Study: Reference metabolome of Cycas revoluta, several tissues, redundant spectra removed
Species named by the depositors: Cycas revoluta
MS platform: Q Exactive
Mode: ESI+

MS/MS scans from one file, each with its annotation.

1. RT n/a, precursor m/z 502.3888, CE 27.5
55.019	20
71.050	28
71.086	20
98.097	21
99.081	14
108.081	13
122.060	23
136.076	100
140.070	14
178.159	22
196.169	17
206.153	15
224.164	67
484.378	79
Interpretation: Tentative composition C31H52NO4+.
Fragment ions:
- 55.019 = C3H3O+
- 71.050 = C4H7O+
- 71.086 = C5H11+
- 98.097 = C6H12N+
- 99.081 = C6H11O+
- 108.081 = C7H10N+
- 122.060 = C7H8NO+
- 136.076 = C8H10NO+
- 140.070 = C7H10NO2+
- 178.159 = C12H20N+
- 196.169 = C12H22NO+
- 224.164 = C13H22NO2+
- 484.378 = C31H50NO3+

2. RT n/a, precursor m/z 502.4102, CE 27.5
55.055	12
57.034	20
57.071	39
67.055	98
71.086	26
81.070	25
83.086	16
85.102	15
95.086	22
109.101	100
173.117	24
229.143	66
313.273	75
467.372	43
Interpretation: Tentative composition C28H56NO6+.
Fragment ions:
- 55.055 = C4H7+
- 57.034 = C3H5O+
- 57.071 = C4H9+
- 67.055 = C5H7+
- 71.086 = C5H11+
- 81.070 = C6H9+
- 83.086 = C6H11+
- 85.102 = C6H13+
- 95.086 = C7H11+
- 109.101 = C8H13+
- 173.117 = C9H17O3+
- 229.143 = C12H21O4+
- 313.273 = C19H37O3+
- 467.372 = C28H51O5+

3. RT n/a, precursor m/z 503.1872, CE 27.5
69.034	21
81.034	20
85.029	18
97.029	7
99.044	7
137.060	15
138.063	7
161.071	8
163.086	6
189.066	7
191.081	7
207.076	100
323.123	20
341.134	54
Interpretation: Likely formula C21H30N2O12 ([M+H]+, ion C21H31N2O12+).
Fragment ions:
- 69.034 = C4H5O+
- 81.034 = C5H5O+
- 85.029 = C4H5O2+
- 97.029 = C5H5O2+
- 99.044 = C5H7O2+
- 137.060 = C8H9O2+
- 161.071 = C9H9N2O+
- 163.086 = C9H11N2O+
- 189.066 = C10H9N2O2+
- 191.081 = C10H11N2O2+
- 207.076 = C10H11N2O3+
- 323.123 = C15H19N2O6+
- 341.134 = C15H21N2O7+

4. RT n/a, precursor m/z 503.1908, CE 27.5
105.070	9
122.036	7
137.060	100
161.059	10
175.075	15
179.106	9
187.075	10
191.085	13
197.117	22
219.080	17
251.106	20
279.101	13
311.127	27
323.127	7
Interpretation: The ion is C26H31O10+. Class: 2-arylbenzofuran flavonoids.
Fragment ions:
- 105.070 = C8H9+
- 137.060 = C8H9O2+
- 161.059 = C10H9O2+
- 175.075 = C11H11O2+
- 179.106 = C11H15O2+
- 187.075 = C12H11O2+
- 191.085 = C15H11+
- 197.117 = C11H17O3+
- 219.080 = C16H11O+
- 251.106 = C17H15O2+
- 279.101 = C18H15O3+
- 311.127 = C19H19O4+
- 323.127 = C20H19O4+

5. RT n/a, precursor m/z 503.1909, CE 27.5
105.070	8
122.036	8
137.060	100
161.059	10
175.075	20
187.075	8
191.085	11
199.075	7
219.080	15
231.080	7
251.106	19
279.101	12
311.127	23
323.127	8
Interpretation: [M+H-H2O]+, C26H32O11, COc1cc(C2Oc3c(OC)cc(C=CCO)cc3C2CO)ccc1OC1OC(CO)C(O)C(O)C1O, Dehydrodiconiferyl alcohol 4-O-beta-D-glucopyranoside [level 2] A positional isomer or stereoisomer could give the same spectrum.
Fragment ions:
- 105.070 = C8H9+
- 137.060 = C8H9O2+
- 161.059 = C10H9O2+
- 175.075 = C11H11O2+
- 187.075 = C12H11O2+
- 191.085 = C15H11+
- 199.075 = C13H11O2+
- 219.080 = C16H11O+
- 231.080 = C17H11O+
- 251.106 = C17H15O2+
- 279.101 = C18H15O3+
- 311.127 = C19H19O4+
- 323.127 = C20H19O4+

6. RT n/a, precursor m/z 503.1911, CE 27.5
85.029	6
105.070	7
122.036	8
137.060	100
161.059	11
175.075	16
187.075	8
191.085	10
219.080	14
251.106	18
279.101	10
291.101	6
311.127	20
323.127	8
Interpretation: [M+H-H2O]+, C26H32O11, COc1cc(C2Oc3c(OC)cc(C=CCO)cc3C2CO)ccc1OC1OC(CO)C(O)C(O)C1O, Dehydrodiconiferyl alcohol 4-O-beta-D-glucopyranoside [level 2] Isomers are not excluded.
Fragment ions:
- 85.029 = C4H5O2+
- 105.070 = C8H9+
- 137.060 = C8H9O2+
- 161.059 = C10H9O2+
- 175.075 = C11H11O2+
- 187.075 = C12H11O2+
- 191.085 = C15H11+
- 219.080 = C16H11O+
- 251.106 = C17H15O2+
- 279.101 = C18H15O3+
- 291.101 = C19H15O3+
- 311.127 = C19H19O4+
- 323.127 = C20H19O4+

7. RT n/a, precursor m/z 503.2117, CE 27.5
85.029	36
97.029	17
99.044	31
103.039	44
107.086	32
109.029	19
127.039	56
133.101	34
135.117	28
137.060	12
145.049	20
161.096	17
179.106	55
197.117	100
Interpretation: Likely formula C23H34O12 ([M+H]+, ion C23H35O12+).
Fragment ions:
- 85.029 = C4H5O2+
- 97.029 = C5H5O2+
- 99.044 = C5H7O2+
- 103.039 = C4H7O3+
- 107.086 = C8H11+
- 109.029 = C6H5O2+
- 127.039 = C6H7O3+
- 133.101 = C10H13+
- 135.117 = C10H15+
- 137.060 = C8H9O2+
- 145.049 = C6H9O4+
- 161.096 = C11H13O+
- 179.106 = C11H15O2+
- 197.117 = C11H17O3+

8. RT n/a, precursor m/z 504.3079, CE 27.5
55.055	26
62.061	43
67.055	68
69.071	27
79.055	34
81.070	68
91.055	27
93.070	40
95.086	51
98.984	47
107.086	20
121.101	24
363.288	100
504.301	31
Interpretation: Lipid: LPE 20:3 (C25H46NO7P, [M+H]+).
Fragment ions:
- 55.055 = C4H7+
- 62.061 = C2H8NO+
- 67.055 = C5H7+
- 69.071 = C5H9+
- 79.055 = C6H7+
- 81.070 = C6H9+
- 91.055 = C7H7+
- 93.070 = C7H9+
- 95.086 = C7H11+
- 98.984 = H4O4P+
- 107.086 = C8H11+
- 121.101 = C9H13+
- 363.288 = C23H39O3+

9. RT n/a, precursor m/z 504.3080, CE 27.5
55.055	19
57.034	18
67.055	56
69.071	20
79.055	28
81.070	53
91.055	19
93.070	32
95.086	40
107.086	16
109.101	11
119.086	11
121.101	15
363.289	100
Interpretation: Lipid: LPE 20:3 (C25H46NO7P, [M+H]+).
Fragment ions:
- 55.055 = C4H7+
- 57.034 = C3H5O+
- 67.055 = C5H7+
- 69.071 = C5H9+
- 79.055 = C6H7+
- 81.070 = C6H9+
- 91.055 = C7H7+
- 93.070 = C7H9+
- 95.086 = C7H11+
- 107.086 = C8H11+
- 109.101 = C8H13+
- 119.086 = C9H11+
- 121.101 = C9H13+
- 363.289 = C23H39O3+

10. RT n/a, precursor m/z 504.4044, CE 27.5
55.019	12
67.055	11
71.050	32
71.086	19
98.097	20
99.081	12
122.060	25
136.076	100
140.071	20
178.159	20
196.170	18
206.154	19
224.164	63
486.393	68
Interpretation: Likely formula C31H53NO4 ([M+H]+, ion C31H54NO4+).
Candidates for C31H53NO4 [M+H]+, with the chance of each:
- [(2S)-2-amino-3-(4-hydroxyphenyl)propanoyl] docosanoate, CCCCCCCCCCCCCCCCCCCCCC(=O)OC(=O)C(N)Cc1ccc(O)cc1, p=0.18
- none of these, p=0.82
Fragment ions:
- 55.019 = C3H3O+
- 67.055 = C5H7+
- 71.050 = C4H7O+
- 71.086 = C5H11+
- 98.097 = C6H12N+
- 99.081 = C6H11O+
- 122.060 = C7H8NO+
- 136.076 = C8H10NO+
- 140.071 = C7H10NO2+
- 178.159 = C12H20N+
- 196.170 = C12H22NO+
- 206.154 = C13H20NO+
- 224.164 = C13H22NO2+
- 486.393 = C31H52NO3+

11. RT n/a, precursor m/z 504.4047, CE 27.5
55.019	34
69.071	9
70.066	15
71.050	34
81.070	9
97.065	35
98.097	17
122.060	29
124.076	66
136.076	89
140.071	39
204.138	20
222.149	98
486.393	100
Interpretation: Likely formula C31H53NO4 ([M+H]+, ion C31H54NO4+).
Fragment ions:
- 55.019 = C3H3O+
- 69.071 = C5H9+
- 70.066 = C4H8N+
- 71.050 = C4H7O+
- 81.070 = C6H9+
- 97.065 = C6H9O+
- 98.097 = C6H12N+
- 122.060 = C7H8NO+
- 124.076 = C7H10NO+
- 136.076 = C8H10NO+
- 140.071 = C7H10NO2+
- 204.138 = C13H18NO+
- 222.149 = C13H20NO2+
- 486.393 = C31H52NO3+

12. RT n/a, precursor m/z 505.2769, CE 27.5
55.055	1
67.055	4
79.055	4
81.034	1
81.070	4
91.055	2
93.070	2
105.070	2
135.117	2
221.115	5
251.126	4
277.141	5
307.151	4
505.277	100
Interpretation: Likely formula C26H42O8 ([M+Na]+, ion C26H42NaO8+).
Fragment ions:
- 55.055 = C4H7+
- 67.055 = C5H7+
- 79.055 = C6H7+
- 81.034 = C5H5O+
- 81.070 = C6H9+
- 91.055 = C7H7+
- 93.070 = C7H9+
- 105.070 = C8H9+
- 135.117 = C10H15+
- 221.115 = C11H18NaO3+
- 251.126 = C12H20NaO4+
- 277.141 = C14H22NaO4+
- 307.151 = C15H24NaO5+
- 505.277 = C26H42NaO8+ precursor

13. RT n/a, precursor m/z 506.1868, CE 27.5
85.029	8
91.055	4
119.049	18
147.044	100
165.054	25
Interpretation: Likely formula C21H28O13 ([M+NH4]+, ion C21H32NO13+). Class: Cinnamic acids and derivatives.
Candidates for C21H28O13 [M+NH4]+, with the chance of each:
- O=C(C=Cc1ccc(OC2OC(CO)C(O)C(O)C2O)cc1)OC1OC(CO)C(O)C(O)C1O (in silico), p=0.20
- none of these, p=0.80
Fragment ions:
- 85.029 = C4H5O2+
- 91.055 = C7H7+
- 119.049 = C8H7O+
- 147.044 = C9H7O2+
- 165.054 = C9H9O3+

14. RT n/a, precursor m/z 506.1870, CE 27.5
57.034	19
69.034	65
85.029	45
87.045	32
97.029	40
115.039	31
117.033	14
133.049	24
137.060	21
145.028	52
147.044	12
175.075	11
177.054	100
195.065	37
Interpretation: Likely formula C21H28O13 ([M+NH4]+, ion C21H32NO13+).
Candidates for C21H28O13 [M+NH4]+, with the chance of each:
- COc1cc(C=CC(=O)O)ccc1OC1OC(CO)C(O)C(O)C1OC1OCC(O)(CO)C1O, p=0.09
- COc1cc(C=CC(=O)O)ccc1OC1OC(COC2OCC(O)(CO)C2O)C(O)C(O)C1O (in silico), p=0.03
- none of these, p=0.88
Fragment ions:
- 57.034 = C3H5O+
- 69.034 = C4H5O+
- 85.029 = C4H5O2+
- 87.045 = C4H7O2+
- 97.029 = C5H5O2+
- 115.039 = C5H7O3+
- 117.033 = C8H5O+
- 133.049 = C5H9O4+
- 137.060 = C8H9O2+
- 145.028 = C9H5O2+
- 147.044 = C9H7O2+
- 175.075 = C11H11O2+
- 177.054 = C10H9O3+
- 195.065 = C10H11O4+

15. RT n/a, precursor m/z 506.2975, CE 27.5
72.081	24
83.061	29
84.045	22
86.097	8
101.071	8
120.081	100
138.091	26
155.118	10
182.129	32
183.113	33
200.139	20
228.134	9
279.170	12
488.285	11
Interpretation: Likely formula C25H39N5O6 ([M+H]+, ion C25H40N5O6+).
Candidates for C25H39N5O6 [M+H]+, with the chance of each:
- CC(C)CC(NC(=O)C(Cc1ccccc1)NC(=O)C(NC(=O)C(N)CCC(N)=O)C(C)C)C(=O)O (in silico), p=0.08
- CCC(C)C(NC(=O)C(Cc1ccccc1)NC(=O)C(NC(=O)C(N)CCC(N)=O)C(C)C)C(=O)O (in silico), p=0.07
- none of these, p=0.85
Fragment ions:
- 72.081 = C4H10N+
- 83.061 = C4H7N2+
- 84.045 = C4H6NO+
- 86.097 = C5H12N+
- 101.071 = C4H9N2O+
- 120.081 = C8H10N+
- 138.091 = C8H12NO+
- 155.118 = C8H15N2O+
- 182.129 = C9H16N3O+
- 183.113 = C9H15N2O2+
- 200.139 = C9H18N3O2+
- 228.134 = C10H18N3O3+
- 279.170 = C15H23N2O3+

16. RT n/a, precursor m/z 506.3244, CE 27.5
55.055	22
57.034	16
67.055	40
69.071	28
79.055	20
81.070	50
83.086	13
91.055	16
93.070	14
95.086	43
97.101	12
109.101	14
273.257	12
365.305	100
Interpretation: Level 3: LPE 20:2 | C25H48NO7P | [M+H]+. Double-bond position and branching are not determined.
Fragment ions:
- 55.055 = C4H7+
- 57.034 = C3H5O+
- 67.055 = C5H7+
- 69.071 = C5H9+
- 79.055 = C6H7+
- 81.070 = C6H9+
- 83.086 = C6H11+
- 91.055 = C7H7+
- 93.070 = C7H9+
- 95.086 = C7H11+
- 97.101 = C7H13+
- 109.101 = C8H13+
- 273.257 = C20H33+
- 365.305 = C23H41O3+

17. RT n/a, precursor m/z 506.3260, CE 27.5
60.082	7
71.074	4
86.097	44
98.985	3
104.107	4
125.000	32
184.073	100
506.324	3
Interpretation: Level 3: LPC 17:2 | C25H48NO7P | [M+H]+.
Fragment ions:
- 60.082 = C3H10N+
- 86.097 = C5H12N+
- 125.000 = C2H6O4P+
- 184.073 = C5H15NO4P+
- 506.324 = C25H49NO7P+ precursor

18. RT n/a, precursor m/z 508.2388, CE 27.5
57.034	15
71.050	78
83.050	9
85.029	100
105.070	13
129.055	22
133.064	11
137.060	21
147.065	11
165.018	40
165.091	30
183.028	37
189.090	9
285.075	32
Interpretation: Likely formula C22H34O12 ([M+NH4]+, ion C22H38NO12+).
Fragment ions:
- 57.034 = C3H5O+
- 71.050 = C4H7O+
- 83.050 = C5H7O+
- 85.029 = C4H5O2+
- 105.070 = C8H9+
- 129.055 = C6H9O3+
- 133.064 = C9H9O+
- 137.060 = C8H9O2+
- 147.065 = C6H11O4+
- 165.018 = C8H5O4+
- 165.091 = C10H13O2+
- 183.028 = C8H7O5+
- 189.090 = C12H13O2+

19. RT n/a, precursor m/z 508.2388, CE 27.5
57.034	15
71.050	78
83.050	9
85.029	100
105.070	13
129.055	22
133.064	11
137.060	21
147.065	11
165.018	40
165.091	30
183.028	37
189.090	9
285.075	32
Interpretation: Likely formula C22H34O12 ([M+NH4]+, ion C22H38NO12+).
Fragment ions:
- 57.034 = C3H5O+
- 71.050 = C4H7O+
- 83.050 = C5H7O+
- 85.029 = C4H5O2+
- 105.070 = C8H9+
- 129.055 = C6H9O3+
- 133.064 = C9H9O+
- 137.060 = C8H9O2+
- 147.065 = C6H11O4+
- 165.018 = C8H5O4+
- 165.091 = C10H13O2+
- 183.028 = C8H7O5+
- 189.090 = C12H13O2+

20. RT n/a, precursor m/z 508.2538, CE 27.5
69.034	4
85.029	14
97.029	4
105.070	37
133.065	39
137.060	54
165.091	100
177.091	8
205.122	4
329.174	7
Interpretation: Likely formula C26H34O9 ([M+NH4]+, ion C26H38NO9+).
Candidates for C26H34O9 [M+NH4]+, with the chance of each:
- C=CCc1ccc(OC(C)Cc2ccc(OC3OC(CO)C(O)C(O)C3O)c(OC)c2)c(OC)c1 (in silico), p=0.17
- none of these, p=0.83
Fragment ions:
- 69.034 = C4H5O+
- 85.029 = C4H5O2+
- 105.070 = C8H9+
- 133.065 = C9H9O+
- 137.060 = C8H9O2+
- 165.091 = C10H13O2+
- 177.091 = C11H13O2+
- 205.122 = C13H17O2+
- 329.174 = C20H25O4+

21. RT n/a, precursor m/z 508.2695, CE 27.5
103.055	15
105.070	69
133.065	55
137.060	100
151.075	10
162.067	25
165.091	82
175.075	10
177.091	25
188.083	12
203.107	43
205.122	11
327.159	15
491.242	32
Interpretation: Tentative composition C30H38NO6+.
Fragment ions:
- 103.055 = C8H7+
- 105.070 = C8H9+
- 133.065 = C9H9O+
- 137.060 = C8H9O2+
- 151.075 = C9H11O2+
- 162.067 = C10H10O2+•
- 165.091 = C10H13O2+
- 175.075 = C11H11O2+
- 177.091 = C11H13O2+
- 188.083 = C12H12O2+•
- 203.107 = C13H15O2+
- 205.122 = C13H17O2+
- 327.159 = C20H23O4+
- 491.242 = C30H35O6+

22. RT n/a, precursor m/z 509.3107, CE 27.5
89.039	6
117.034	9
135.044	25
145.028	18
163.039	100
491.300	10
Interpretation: The ion is C28H45O8+.
Fragment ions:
- 89.039 = C7H5+
- 117.034 = C8H5O+
- 135.044 = C8H7O2+
- 145.028 = C9H5O2+
- 163.039 = C9H7O3+
- 491.300 = C28H43O7+

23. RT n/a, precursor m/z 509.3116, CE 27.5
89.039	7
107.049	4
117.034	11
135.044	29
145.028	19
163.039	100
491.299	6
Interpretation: Likely formula C28H44O8 ([M+H]+, ion C28H45O8+).
Fragment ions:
- 89.039 = C7H5+
- 117.034 = C8H5O+
- 135.044 = C8H7O2+
- 145.028 = C9H5O2+
- 163.039 = C9H7O3+
- 491.299 = C28H43O7+

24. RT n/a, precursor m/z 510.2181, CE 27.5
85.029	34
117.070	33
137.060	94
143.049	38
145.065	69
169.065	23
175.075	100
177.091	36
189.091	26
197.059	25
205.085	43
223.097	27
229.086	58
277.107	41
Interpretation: The ion is C21H36NO13+.
Fragment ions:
- 85.029 = C4H5O2+
- 117.070 = C9H9+
- 137.060 = C8H9O2+
- 143.049 = C10H7O+
- 145.065 = C10H9O+
- 169.065 = C12H9O+
- 175.075 = C11H11O2+
- 177.091 = C11H13O2+
- 189.091 = C12H13O2+
- 197.059 = C13H9O2+
- 205.085 = C12H13O3+
- 223.097 = C12H15O4+
- 229.086 = C14H13O3+
- 277.107 = C15H17O5+

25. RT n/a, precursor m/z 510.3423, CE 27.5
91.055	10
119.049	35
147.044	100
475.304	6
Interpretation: Likely formula C28H44O7 ([M+NH4]+, ion C28H48NO7+). Class: Cinnamic acids and derivatives.
Fragment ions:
- 91.055 = C7H7+
- 119.049 = C8H7O+
- 147.044 = C9H7O2+
- 475.304 = C28H43O6+

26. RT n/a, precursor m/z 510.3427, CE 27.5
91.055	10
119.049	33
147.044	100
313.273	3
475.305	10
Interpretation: Likely formula C28H44O7 ([M+NH4]+, ion C28H48NO7+).
Fragment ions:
- 91.055 = C7H7+
- 119.049 = C8H7O+
- 147.044 = C9H7O2+
- 475.305 = C28H43O6+

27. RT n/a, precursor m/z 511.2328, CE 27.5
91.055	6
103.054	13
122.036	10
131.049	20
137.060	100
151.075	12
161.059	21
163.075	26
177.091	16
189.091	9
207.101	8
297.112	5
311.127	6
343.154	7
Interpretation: Tentative composition C29H35O8+.
Fragment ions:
- 91.055 = C7H7+
- 103.054 = C8H7+
- 122.036 = C7H6O2+•
- 131.049 = C9H7O+
- 137.060 = C8H9O2+
- 151.075 = C9H11O2+
- 161.059 = C10H9O2+
- 163.075 = C10H11O2+
- 177.091 = C11H13O2+
- 189.091 = C12H13O2+
- 207.101 = C12H15O3+
- 297.112 = C18H17O4+
- 311.127 = C19H19O4+
- 343.154 = C20H23O5+

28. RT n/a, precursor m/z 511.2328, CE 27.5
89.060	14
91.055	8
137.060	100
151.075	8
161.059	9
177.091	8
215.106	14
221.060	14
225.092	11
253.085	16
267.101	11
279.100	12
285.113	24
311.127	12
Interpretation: Tentative composition C29H35O8+.
Fragment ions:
- 91.055 = C7H7+
- 137.060 = C8H9O2+
- 151.075 = C9H11O2+
- 161.059 = C10H9O2+
- 177.091 = C11H13O2+
- 215.106 = C14H15O2+
- 221.060 = C15H9O2+
- 225.092 = C15H13O2+
- 253.085 = C16H13O3+
- 267.101 = C17H15O3+
- 285.113 = C17H17O4+
- 311.127 = C19H19O4+

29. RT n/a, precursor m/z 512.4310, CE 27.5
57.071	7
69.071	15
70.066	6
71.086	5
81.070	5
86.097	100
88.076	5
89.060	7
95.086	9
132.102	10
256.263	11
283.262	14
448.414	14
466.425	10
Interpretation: The ion is C30H58NO5+.
Fragment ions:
- 57.071 = C4H9+
- 69.071 = C5H9+
- 70.066 = C4H8N+
- 71.086 = C5H11+
- 81.070 = C6H9+
- 86.097 = C5H12N+
- 88.076 = C4H10NO+
- 95.086 = C7H11+
- 132.102 = C6H14NO2+
- 256.263 = C16H34NO+
- 448.414 = C29H54NO2+
- 466.425 = C29H56NO3+

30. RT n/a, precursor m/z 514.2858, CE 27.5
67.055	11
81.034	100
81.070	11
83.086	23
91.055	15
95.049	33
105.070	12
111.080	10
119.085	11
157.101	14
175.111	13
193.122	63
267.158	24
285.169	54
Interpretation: Likely formula C22H40O12 ([M+NH4]+, ion C22H44NO12+).
Fragment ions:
- 67.055 = C5H7+
- 81.034 = C5H5O+
- 81.070 = C6H9+
- 83.086 = C6H11+
- 91.055 = C7H7+
- 95.049 = C6H7O+
- 105.070 = C8H9+
- 111.080 = C7H11O+
- 119.085 = C9H11+
- 157.101 = C12H13+
- 175.111 = C12H15O+
- 193.122 = C12H17O2+
- 267.158 = C15H23O4+

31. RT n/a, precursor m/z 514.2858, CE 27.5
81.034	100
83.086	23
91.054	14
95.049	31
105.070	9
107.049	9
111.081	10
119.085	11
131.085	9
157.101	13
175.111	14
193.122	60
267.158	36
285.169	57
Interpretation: Likely formula C22H40O12 ([M+NH4]+, ion C22H44NO12+).
Fragment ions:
- 81.034 = C5H5O+
- 83.086 = C6H11+
- 91.054 = C7H7+
- 95.049 = C6H7O+
- 105.070 = C8H9+
- 107.049 = C7H7O+
- 111.081 = C7H11O+
- 119.085 = C9H11+
- 131.085 = C10H11+
- 157.101 = C12H13+
- 175.111 = C12H15O+
- 193.122 = C12H17O2+
- 267.158 = C15H23O4+

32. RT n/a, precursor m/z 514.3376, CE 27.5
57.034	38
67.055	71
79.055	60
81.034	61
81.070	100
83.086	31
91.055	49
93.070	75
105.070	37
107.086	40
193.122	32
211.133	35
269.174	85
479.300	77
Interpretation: Likely formula C27H44O8 ([M+NH4]+, ion C27H48NO8+).
Fragment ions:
- 57.034 = C3H5O+
- 67.055 = C5H7+
- 79.055 = C6H7+
- 81.034 = C5H5O+
- 81.070 = C6H9+
- 83.086 = C6H11+
- 91.055 = C7H7+
- 93.070 = C7H9+
- 105.070 = C8H9+
- 107.086 = C8H11+
- 193.122 = C12H17O2+
- 211.133 = C12H19O3+
- 269.174 = C15H25O4+
- 479.300 = C27H43O7+

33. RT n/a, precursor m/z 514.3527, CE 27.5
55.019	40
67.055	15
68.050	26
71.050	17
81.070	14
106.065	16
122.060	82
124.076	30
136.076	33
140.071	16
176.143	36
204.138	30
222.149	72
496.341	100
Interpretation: The ion is C31H48NO5+.
Fragment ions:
- 55.019 = C3H3O+
- 67.055 = C5H7+
- 68.050 = C4H6N+
- 71.050 = C4H7O+
- 81.070 = C6H9+
- 106.065 = C7H8N+
- 122.060 = C7H8NO+
- 124.076 = C7H10NO+
- 136.076 = C8H10NO+
- 140.071 = C7H10NO2+
- 176.143 = C12H18N+
- 204.138 = C13H18NO+
- 222.149 = C13H20NO2+
- 496.341 = C31H46NO4+
